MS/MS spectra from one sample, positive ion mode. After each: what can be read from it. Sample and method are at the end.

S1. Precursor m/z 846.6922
[184.073;100 185.077;13 313.274;5(C19H37O3+) 314.277;3 425.400;6(C27H53O3+) 426.402;7 649.645;2 650.652;11 662.616;11]
-> [M+H]+ of PC 40:0, C48H96NO8P (rule-based lipid annotation). tR 21.5 min.

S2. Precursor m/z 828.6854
[81.071;12(C6H9+) 95.086;11(C7H11+) 97.102;4 109.102;9(C8H13+) 121.102;5(C9H13+) 123.117;6(C9H15+) 149.133;6(C11H17+) 184.073;100 211.097;89(C11H15O4+) 264.270;9 367.321;28(C23H43O3+) 395.353;12(C28H45N+•) 397.292;5 409.368;33(C26H49O3+) 411.311;5 411.383;4 420.325;8(C29H42NO+) 423.384;6(C27H51O3+) 434.341;4 437.400;15(C28H53O3+) 439.415;5(C28H55O3+) 462.370;7(C25H53NO4P+) 509.457;14(C32H61O4+) 523.475;7 630.617;12(C42H80NO2+) 648.631;9 687.667;7(C46H87O3+) 828.687;8(C48H95NO7P+ (precursor))]
-> Level 4: C48H95NO7P+. tR 21.5 min.

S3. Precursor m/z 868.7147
[81.071;4 83.086;2 95.086;4 97.102;1 109.102;5(C8H13+) 121.101;2 123.117;2 135.117;4 183.066;2 184.073;16 207.998;8 321.316;1 361.347;1 367.321;32(C23H43O3+) 389.378;4 395.352;100(C25H47O3+) 409.370;1 423.383;39(C27H51O3+) 425.326;1 446.340;11 451.413;2 474.370;27(C26H53NO4P+) 502.403;10(C28H57NO4P+) 518.358;1 521.458;1 549.491;4 683.597;11 727.697;10(C49H91O3+)]
-> Ion formula C51H99NO7P+; adduct and structure open. Class: Glycerophospholipids. Estimated probability 0.97. tR 21.6 min.

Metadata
Species: Mus musculus
MS platform: Q Exactive
Material: whole brain
Extract: chloroform lipid extract, 3x diluted
Genotype: wild type
Data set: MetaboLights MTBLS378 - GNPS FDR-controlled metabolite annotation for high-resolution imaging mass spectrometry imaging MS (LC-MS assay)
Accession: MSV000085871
